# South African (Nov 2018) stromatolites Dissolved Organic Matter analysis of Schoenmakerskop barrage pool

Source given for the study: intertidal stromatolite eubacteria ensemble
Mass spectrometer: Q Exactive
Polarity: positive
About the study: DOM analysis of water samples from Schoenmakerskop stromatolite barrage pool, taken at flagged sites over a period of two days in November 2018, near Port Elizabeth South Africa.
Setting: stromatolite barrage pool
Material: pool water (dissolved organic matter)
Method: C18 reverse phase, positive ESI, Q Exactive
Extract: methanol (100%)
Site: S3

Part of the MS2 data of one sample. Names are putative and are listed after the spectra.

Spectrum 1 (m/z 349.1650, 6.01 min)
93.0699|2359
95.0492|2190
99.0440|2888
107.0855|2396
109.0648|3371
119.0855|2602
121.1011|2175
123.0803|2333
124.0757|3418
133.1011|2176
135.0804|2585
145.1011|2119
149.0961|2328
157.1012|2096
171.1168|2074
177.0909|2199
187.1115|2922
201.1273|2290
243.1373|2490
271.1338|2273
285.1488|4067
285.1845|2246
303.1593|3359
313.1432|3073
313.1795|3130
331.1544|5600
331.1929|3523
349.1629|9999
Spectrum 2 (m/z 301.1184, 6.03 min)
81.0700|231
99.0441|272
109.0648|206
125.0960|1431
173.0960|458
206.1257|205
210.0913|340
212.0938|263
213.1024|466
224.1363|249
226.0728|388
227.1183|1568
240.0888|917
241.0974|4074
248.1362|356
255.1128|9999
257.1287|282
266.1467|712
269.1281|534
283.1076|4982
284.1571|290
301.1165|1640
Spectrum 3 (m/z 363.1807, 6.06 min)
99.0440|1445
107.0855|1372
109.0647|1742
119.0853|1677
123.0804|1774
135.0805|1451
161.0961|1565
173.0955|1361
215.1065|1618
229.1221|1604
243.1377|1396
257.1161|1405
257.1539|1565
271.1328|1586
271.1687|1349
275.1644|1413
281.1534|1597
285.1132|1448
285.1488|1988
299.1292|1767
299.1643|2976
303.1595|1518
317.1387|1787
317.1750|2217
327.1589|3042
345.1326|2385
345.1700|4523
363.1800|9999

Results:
1 (349.1650): Composition C19H25O6+; not identified further.
Candidates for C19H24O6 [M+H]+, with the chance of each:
0.14 Abyssomicin I, CC1CCC(=O)C2=C3OC4(C)C(C)CC3(OC2=O)C(C=CC1O)C4O
0.08 Abybetaomicin H, CC1CC(C)C(=O)C2=C3OC4C(C)CC3(OC2=O)C(CCC1=O)C4O
0.78 none of these
Annotated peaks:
93.0699 C7H9+
95.0492 C6H7O+
99.0440 C5H7O2+
107.0855 C8H11+
109.0648 C7H9O+
119.0855 C9H11+
123.0803 C8H11O+
133.1011 C10H13+
135.0804 C9H11O+
145.1011 C11H13+
149.0961 C10H13O+
157.1012 C12H13+
171.1168 C13H15+
177.0909 C11H13O2+
187.1115 C13H15O+
201.1273 C14H17O+
243.1373 C16H19O2+
285.1488 C18H21O3+ loss of CH2O2 + H2O
303.1593 C18H23O4+ loss of CH2O2
313.1432 C19H21O4+ loss of 2 H2O
331.1544 C19H23O5+ loss of H2O
349.1629 C19H25O6+ (precursor)
2 (301.1184): Composition C16H17N2O4+; not identified further. Estimated probability 1.00.
Annotated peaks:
125.0960 C8H13O+
173.0960 C12H13O+
213.1024 C13H13N2O+ loss of C3H4O3
227.1183 C14H15N2O+ loss of C2H2O3
241.0974 C14H13N2O2+ loss of C2H4O2
255.1128 C15H15N2O2+ loss of CH2O2
283.1076 C16H15N2O3+ loss of H2O
301.1165 C16H17N2O4+ (precursor)
3 (363.1807): Composition C20H27O6+; not identified further. Estimated probability 1.00.
Annotated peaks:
99.0440 C5H7O2+
107.0855 C8H11+
109.0647 C7H9O+
119.0853 C9H11+
123.0804 C8H11O+
135.0805 C9H11O+
161.0961 C11H13O+
173.0955 C12H13O+
215.1065 C14H15O2+
229.1221 C15H17O2+
243.1377 C16H19O2+
257.1161 C16H17O3+
257.1539 C17H21O2+
271.1328 C17H19O3+ loss of C3H8O3
271.1687 C18H23O2+ loss of C2H4O4
275.1644 C17H23O3+ loss of C3H4O3
281.1534 C19H21O2+ loss of CH6O4
285.1488 C18H21O3+ loss of C2H6O3
299.1643 C19H23O3+ loss of CH2O2 + H2O
303.1595 C18H23O4+ loss of C2H4O2
317.1387 C18H21O5+ loss of C2H6O
317.1750 C19H25O4+ loss of CH2O2
327.1589 C20H23O4+ loss of 2 H2O
345.1700 C20H25O5+ loss of H2O
363.1800 C20H27O6+ (precursor)
